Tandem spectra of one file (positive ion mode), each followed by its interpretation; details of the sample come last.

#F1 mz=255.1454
strong (>30%): 70.0655 [C4H8N+] 193.0974 [C10H13N2O2+ (CH6N2O lost)] 195.1131 [C10H15N2O2+ (CH4N2O lost)] 196.0970 [C10H14NO3+ (CH5N3 lost)] 255.1467 [C11H19N4O3+ (precursor)]
medium (5-30%): 87.0441 [C4H7O2+] 98.0602 [C5H8NO+] 110.0602 [C6H8NO+] 112.0872 [C5H10N3+] 113.0711 [C5H9N2O+] 124.0757 [C7H10NO+] 149.1077 [C9H13N2+] 150.0915 [C9H12NO+] 152.1072 [C9H14NO+] 155.0816 [C7H11N2O2+] 236.0900 237.1364 238.1208
Call: C11H19N4O3+; most likely C11H18N4O3 as [M+H]+. No structure assigned. Likely class: Carboxylic acids and derivatives. Estimated probability 0.78. Eluted at 0.4 min.

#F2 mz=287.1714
strong (>30%): 113.0598 [C6H9O2+] 158.0927 [C6H12N3O2+] 175.1193 [C6H15N4O2+] 287.1715 [C12H23N4O4+ (precursor)]
medium (5-30%): 60.0562 70.0655 [C4H8N+] 112.0758 [C6H10NO+] 112.0871 [C5H10N3+] 115.0868 [C5H11N2O+] 116.0707 [C5H10NO2+] 209.1289 [C11H17N2O2+ (CH6N2O2 lost)] 228.1234 [C11H18NO4+ (CH5N3 lost)] 252.1345 269.1612 [C12H21N4O3+ (H2O lost)] 270.1443 [C12H20N3O4+ (NH3 lost)]
weak (<5%): 130.0865 [C6H12NO2+] 130.0977 [C5H12N3O+] 227.1391 [C11H19N2O3+ (CH4N2O lost)]
Call: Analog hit: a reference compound | CCC=CC(=O)NC(CCCNC(=N)N)C(=O)O | [M+H]+ | delta +30.0106 | +CH2O. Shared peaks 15, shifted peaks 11. Ion C12H23N4O4+, neutral C12H22N4O4. The link is tentative. Eluted at 0.5 min.

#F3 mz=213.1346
strong (>30%): 70.0655 [C4H8N+] 112.0871 [C5H10N3+]
medium (5-30%): 196.1094 213.1361 [C9H17N4O2+ (precursor)]
weak (<5%): 87.0442 125.0602
Call: Ion formula C9H17N4O2+; adduct and structure open. Estimated probability 0.99. Eluted at 0.4 min.

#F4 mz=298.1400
strong (>30%): 70.0655 [C4H8N+] 112.0871 [C5H10N3+] 224.0922 [C11H14NO4+ (C2H6N2O lost)] 298.1394 [C13H20N3O5+ (precursor)]
medium (5-30%): 69.0578 73.0639 166.0729 206.0815 [C11H12NO3+ (C2H8N2O2 lost)] 248.1032 [C12H14N3O3+ (CH6O2 lost)] 280.1287 [C13H18N3O4+ (H2O lost)]
weak (<5%): 72.0559 87.0443 [C4H7O2+] 101.0596 [C5H9O2+] 116.0709 [C5H10NO2+] 129.0898 130.0977 [C5H12N3O+] 238.1059 266.1146 [C12H16N3O4+ (CH4O lost)]
Call: C13H20N3O5+ fits the precursor and fragments; [M+H]+ of C13H19N3O5. Structure not assigned. Eluted at 0.4 min.

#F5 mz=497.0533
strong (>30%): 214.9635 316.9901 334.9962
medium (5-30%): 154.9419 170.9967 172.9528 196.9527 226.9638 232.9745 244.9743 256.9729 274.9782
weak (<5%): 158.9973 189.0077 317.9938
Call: Unassigned. Eluted at 0.3 min.

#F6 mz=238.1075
strong (>30%): 87.0442 [C4H7O2+] 238.1081 [C12H16NO4+ (precursor)]
medium (5-30%): 70.0655 [C4H8N+] 108.0809 [C7H10N+] 113.0588 138.0550 [C7H8NO2+] 152.0709 [C8H10NO2+ (C4H6O2 lost)] 152.1070 [C9H14NO+ (C3H2O3 lost)] 192.1022 [C11H14NO2+ (CH2O2 lost)] 220.0724 220.0976 [C12H14NO3+ (H2O lost)]
weak (<5%): 98.0604 [C5H8NO+] 101.0602 [C5H9O2+] 124.0761 [C7H10NO+] 136.0756 [C8H10NO+] 138.0914 [C8H12NO+] 165.1022 193.0971
Call: C12H16NO4+; most likely C12H15NO4 as [M+H]+. No structure assigned. Estimated probability 0.84. Eluted at 0.4 min.

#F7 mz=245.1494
strong (>30%): 100.0758 [C5H10NO+] 245.1497 [C11H21N2O4+ (precursor)]
medium (5-30%): 70.0656 [C4H8N+] 84.0810 [C5H10N+] 101.0599 [C5H9O2+] 118.0864 [C5H12NO2+] 120.9662 145.0972 [C6H13N2O2+] 200.1284 [C10H18NO3+ (CH3NO lost)]
weak (<5%): 55.0548 [C4H7+] 83.0493 [C5H7O+] 86.0601 [C4H8NO+] 86.0966 [C5H12N+] 87.0443 [C4H7O2+] 182.1179 [C10H16NO2+ (CH5NO2 lost)] 226.1434 228.1233 [C11H18NO4+ (NH3 lost)] 228.1598
Call: Ion formula C11H21N2O4+; adduct and structure open. Likely class: Carboxylic acids and derivatives. Estimated probability 1.00. Eluted at 0.5 min.

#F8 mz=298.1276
strong (>30%): 70.0656 [C4H8N+] 112.0871 120.0809 [C8H10N+] 234.1127 [C13H16NO3+ (CH2O2 + H2O lost)] 262.1075 [C14H16NO4+ (2 H2O lost)] 280.1179 [C14H18NO5+ (H2O lost)] 298.1301 [C14H20NO6+ (precursor)]
medium (5-30%): 72.0812 [C4H10N+] 84.0810 [C5H10N+] 101.0599 [C5H9O2+] 116.0708 [C5H10NO2+] 131.0585 132.0805 [C9H10N+] 144.0808 [C10H10N+] 166.0865 [C9H12NO2+] 179.0823 180.0296 [C8H6NO4+] 216.1026 [C13H14NO2+ (CH6O4 lost)]
Call: C14H20NO6+; most likely C14H19NO6 as [M+H]+. No structure assigned. Estimated probability 0.93. Eluted at 0.5 min.
Possible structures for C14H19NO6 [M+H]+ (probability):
- O=C(O)C(Cc1ccccc1)NCC1(O)OCC(O)C1O: 15%
- O=C(O)C(Cc1ccccc1)NCC(=O)C(O)C(O)CO: 13%
- not listed: 72%

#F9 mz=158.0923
strong (>30%): 70.0655 [C4H8N+ (C2H4N2O2 lost)] 112.0870 [C5H10N3+ (CH2O2 lost)] 158.0926 [C6H12N3O2+ (precursor)]
medium (5-30%): 71.0495 [C4H7O+ (C2H5N3O lost)] 113.0710 [C5H9N2O+ (CH3NO lost)]
weak (<5%): 58.0656 71.0606 [C3H7N2+ (C3H5NO2 lost)] 88.0758 [C4H10NO+ (C2H2N2O lost)] 113.0901 114.0549 [C5H8NO2+ (CH4N2 lost)] 115.0866 [C5H11N2O+ (HNCO lost)] 116.0707 [C5H10NO2+ (CH2N2 lost)] 141.0658 [C6H9N2O2+ (NH3 lost)]
Call: Ion formula C6H12N3O2+; adduct and structure open. Likely class: Carboxylic acids and derivatives. Estimated probability 1.00. Eluted at 0.3 min.

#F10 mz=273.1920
strong (>30%): 60.0561 70.0655 [C4H8N+] 168.1385 [C10H18NO+] 273.1921 [C12H25N4O3+ (precursor)]
medium (5-30%): 72.0811 [C4H10N+] 112.0869 [C5H10N3+] 114.1028 [C5H12N3+] 116.0708 [C5H10NO2+] 130.0976 [C5H12N3O+] 158.0927 [C6H12N3O2+] 170.1542 [C10H20NO+] 214.1439 [C11H20NO3+ (CH5N3 lost)] 238.1553 [C12H20N3O2+ (H2O + NH3 lost)] 239.1386 256.1654 [C12H22N3O3+ (NH3 lost)]
weak (<5%): 84.0810 [C5H10N+] 86.0967 [C5H12N+] 194.1655 [C11H20N3+ (CH5NO3 lost)]
Call: C12H25N4O3+; most likely C12H24N4O3 as [M+H]+. No structure assigned. Likely class: Carboxylic acids and derivatives. Estimated probability 0.97. Eluted at 0.5 min.

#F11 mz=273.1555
strong (>30%): 70.0655 [C4H8N+] 99.0441 [C5H7O2+] 158.0926 [C6H12N3O2+] 175.1192 [C6H15N4O2+ (C5H6O2 lost)] 273.1560 [C11H21N4O4+ (precursor)]
medium (5-30%): 60.0561 98.0602 [C5H8NO+] 112.0870 [C5H10N3+] 115.0867 [C5H11N2O+] 116.0707 [C5H10NO2+] 149.1075 152.1071 [C9H14NO+] 195.1130 [C10H15N2O2+ (CH6N2O2 lost)] 211.1558 213.1235 [C10H17N2O3+ (CH4N2O lost)] 214.1075 [C10H16NO4+ (CH5N3 lost)] 238.1190 256.1294 [C11H18N3O4+ (NH3 lost)]
Call: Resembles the [M+H]+ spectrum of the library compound (CCC=CC(=O)NC(CCCNC(=N)N)C(=O)O, m/z 257.1608); the precursor differs by +O. 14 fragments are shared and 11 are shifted. So [M+H]+ of C11H20N4O4. Likely change: an extra oxygen (hydroxylated or oxidized form). The scaffold is a hypothesis. Eluted at 0.4 min.

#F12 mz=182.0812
strong (>30%): 87.0442 [C4H7O2+ (C5H5NO lost)] 96.0444 [C5H6NO+ (C4H6O2 lost)] 123.0441 [C7H7O2+ (C2H5NO lost)] 136.0759 [C8H10NO+ (CH2O2 lost)] 165.0548 [C9H9O3+ (NH3 lost)] 182.0808 [C9H12NO3+ (precursor)]
medium (5-30%): 86.0602 [C4H8NO+ (C5H4O2 lost)] 91.0543 [C7H7+ (C2H5NO3 lost)] 95.0492 [C6H7O+ (C3H5NO2 lost)] 97.0285 [C5H5O2+ (C4H7NO lost)] 98.0602 [C5H8NO+ (C4H4O2 lost)] 112.0506 119.0493 [C8H7O+ (CH5NO2 lost)] 131.0190 147.0441 [C9H7O2+ (H2O + NH3 lost)] 154.0348 164.0707 [C9H10NO2+ (H2O lost)]
weak (<5%): 70.0655 [C4H8N+]
Call: Ion formula C9H12NO3+; adduct and structure open. Estimated probability 1.00. Eluted at 0.4 min.

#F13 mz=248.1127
strong (>30%): 98.0601 [C5H8NO+] 230.1022 [C10H16NO5+ (H2O lost)] 248.1128 [C10H18NO6+ (precursor)]
medium (5-30%): 70.0655 [C4H8N+] 72.0811 [C4H10N+] 86.0602 [C4H8NO+] 86.0965 [C5H12N+] 87.0442 [C4H7O2+] 97.0285 [C5H5O2+] 104.0706 [C4H10NO2+] 116.0707 [C5H10NO2+] 118.0863 [C5H12NO2+] 128.0707 [C6H10NO2+] 147.0139 182.0814 [C9H12NO3+ (CH6O3 lost)] 194.0813 [C10H12NO3+ (3 H2O lost)] 212.0918 [C10H14NO4+ (2 H2O lost)] 230.1362
Call: Ion formula C10H18NO6+; adduct and structure open. Estimated probability 1.00. Eluted at 0.3 min.

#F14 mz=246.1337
strong (>30%): 86.0966 [C5H12N+] 200.1283 [C10H18NO3+ (CH2O2 lost)] 246.1335 [C11H20NO5+ (precursor)]
medium (5-30%): 87.0316 98.0965 [C6H12N+] 131.0578 182.1177 [C10H16NO2+ (CH2O2 + H2O lost)] 218.1390 [C10H20NO4+ (CO lost)] 228.1230 [C11H18NO4+ (H2O lost)]
weak (<5%): 84.0809 [C5H10N+] 85.0287 88.0394 [C3H6NO2+] 114.0551 [C5H8NO2+] 132.1019 [C6H14NO2+] 164.1074 [C10H14NO+ (CH6O4 lost)] 190.0712 201.1319 210.1126 [C11H16NO3+ (2 H2O lost)]
Call: Ion formula C11H20NO5+; adduct and structure open. Likely class: Carboxylic acids and derivatives. Estimated probability 1.00. Eluted at 0.4 min.

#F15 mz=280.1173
strong (>30%): 120.0809 [C8H10N+] 131.0580 234.1129 [C13H16NO3+ (CH2O2 lost)] 262.1079 [C14H16NO4+ (H2O lost)] 280.1188 [C14H18NO5+ (precursor)]
medium (5-30%): 70.0655 [C4H8N+] 87.0317 91.0542 [C7H7+] 101.0599 [C5H9O2+] 130.0655 [C9H8N+] 132.0810 [C9H10N+] 144.0808 [C10H10N+] 156.0810 [C11H10N+] 166.0866 [C9H12NO2+] 198.0913 [C13H12NO+ (CH6O4 lost)] 216.1023 [C13H14NO2+ (CH2O2 + H2O lost)] 233.0692 [C12H11NO4+•] 263.1385
Call: Ion formula C14H18NO5+; adduct and structure open. Likely class: Carboxylic acids and derivatives. Estimated probability 0.99. Eluted at 0.5 min.

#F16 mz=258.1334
strong (>30%): 97.0286 [C5H5O2+] 104.1071 [C5H14NO+] 112.0394 [C5H6NO2+] 143.0579 212.1286 [C11H18NO3+ (CH2O2 lost)] 258.1344 [C12H20NO5+ (precursor)]
medium (5-30%): 70.0655 [C4H8N+] 71.0495 [C4H7O+] 81.0338 [C5H5O+] 84.0447 [C4H6NO+] 84.0810 [C5H10N+] 86.0966 [C5H12N+] 156.0655 [C7H10NO3+] 164.1073 [C10H14NO+ (C2H6O4 lost)] 166.0979 182.0452 182.1180 [C10H16NO2+ (C2H4O3 lost)] 210.1127 [C11H16NO3+ (CH4O2 lost)]
Call: Ion formula C12H20NO5+; adduct and structure open. Likely class: Carboxylic acids and derivatives. Estimated probability 0.99. Eluted at 0.4 min.

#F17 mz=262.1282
strong (>30%): 72.0811 [C4H10N+] 118.0863 [C5H12NO2+] 198.1125 [C10H16NO3+ (CH2O2 + H2O lost)] 216.1233 [C10H18NO4+ (CH2O2 lost)] 244.1180 [C11H18NO5+ (H2O lost)] 262.1284 [C11H20NO6+ (precursor)]
medium (5-30%): 69.0338 [C4H5O+] 84.0809 [C5H10N+] 85.0285 [C4H5O2+] 97.0285 [C5H5O2+] 102.0914 [C5H12NO+] 127.0390 [C6H7O3+] 130.0864 [C6H12NO2+] 143.0578 150.0915 [C9H12NO+] 161.0685 196.0969 [C10H14NO3+ (CH6O3 lost)] 234.1339 [C10H20NO5+ (CO lost)]
Call: Ion formula C11H20NO6+; adduct and structure open. Likely class: Carboxylic acids and derivatives. Estimated probability 1.00. Eluted at 0.3 min.
Possible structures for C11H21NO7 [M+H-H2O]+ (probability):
- N-(1-Deoxy-1-fructosyl)valine, CC(C)C(NCC1(O)OC(CO)C(O)C1O)C(=O)O: 16%
- CC(C)C(NCC(=O)C(O)C(O)C(O)CO)C(=O)O: 10%
- N-(1-deoxy-fructopyranos-1-yl)-valine betaine, CC(C)C(NCC1(O)OCC(O)C(O)C1O)C(=O)O: 4%
- not listed: 70%

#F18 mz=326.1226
strong (>30%): 70.0655 [C4H8N+] 85.0287 [C4H5O2+] 97.0285 [C5H5O2+] 123.0441 [C7H7O2+] 136.0761 [C8H10NO+] 148.0758 [C9H10NO+] 165.0549 [C9H9O3+] 182.0814 [C9H12NO3+] 280.1177 [C14H18NO5+ (CH2O2 lost)] 308.1132 [C15H18NO6+ (H2O lost)] 326.1255 [C15H20NO7+ (precursor)]
medium (5-30%): 69.0339 [C4H5O+] 101.0599 [C5H9O2+] 107.0493 [C7H7O+] 127.0391 [C6H7O3+] 147.0444 [C9H7O2+] 194.0568 [C10H10O4+•] 208.0971 [C11H14NO3+]
Call: Best ion formula, uncertain: C15H20NO7+. Estimated probability 0.89. Eluted at 0.4 min.
Possible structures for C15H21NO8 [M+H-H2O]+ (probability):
- N-Fructosyl tyrosine, O=C(O)C(Cc1ccc(O)cc1)NCC1(O)OC(CO)C(O)C1O: 10%
- O=C(O)C(Cc1ccc(O)cc1)NC1(CO)OC(CO)C(O)C1O: 6%
- N-(1-deoxy-fructopyranos-1-yl)-tyrosine betaine, O=C(O)C(Cc1ccc(O)cc1)NCC1(O)OCC(O)C(O)C1O: 4%
- not listed: 80%

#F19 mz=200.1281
strong (>30%): 86.0603 [C4H8NO+] 98.0966 [C6H12N+] 200.1285 [C10H18NO3+ (precursor)]
medium (5-30%): 70.0655 [C4H8N+] 72.0812 [C4H10N+] 86.0966 [C5H12N+] 87.0442 [C4H7O2+] 97.0285 [C5H5O2+] 98.0601 [C5H8NO+] 114.0665 126.0916 [C7H12NO+ (C3H6O2 lost)] 142.0863 [C7H12NO2+ (C3H6O lost)] 154.0866 [C8H12NO2+ (C2H6O lost)] 154.1228 [C9H16NO+ (CH2O2 lost)] 164.0708 181.0978 182.0793 182.1154
Call: Ion formula C10H18NO3+; adduct and structure open. Estimated probability 0.98. Eluted at 0.4 min.

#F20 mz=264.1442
strong (>30%): 200.1284 [C10H18NO3+ (CH2O2 + H2O lost)] 228.1233 [C11H18NO4+ (2 H2O lost)] 246.1339 [C11H20NO5+ (H2O lost)]
medium (5-30%): 86.0967 [C5H12N+] 87.0442 88.0395 98.0966 [C6H12N+] 101.0599 128.1072 [C7H14NO+] 131.0580 132.1021 [C6H14NO2+] 178.0865 182.1180 [C10H16NO2+ (CH6O4 lost)] 218.1392 [C10H20NO4+ (CH2O2 lost)]
weak (<5%): 87.0318 144.1021 [C7H14NO2+] 201.1324 247.1376
Call: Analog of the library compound (CC(C)(C)C(N)C(=O)OCC(=O)C(O)C(O)C(O)CO); mass difference -30.0106, -CH2O. 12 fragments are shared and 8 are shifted. Ion C11H22NO6+, neutral C11H21NO6. The formula is firmer than the structure. Eluted at 0.4 min.

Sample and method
Organism or sample type: Homo sapiens
Instrument: Q Exactive
Preparation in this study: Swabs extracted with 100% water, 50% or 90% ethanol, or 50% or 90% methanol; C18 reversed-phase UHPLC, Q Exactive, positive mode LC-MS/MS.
Sample: extract: 50% methanol; swab type: S3; material: feces; method: C18 RP-UHPLC Q Exactive positive
Dataset: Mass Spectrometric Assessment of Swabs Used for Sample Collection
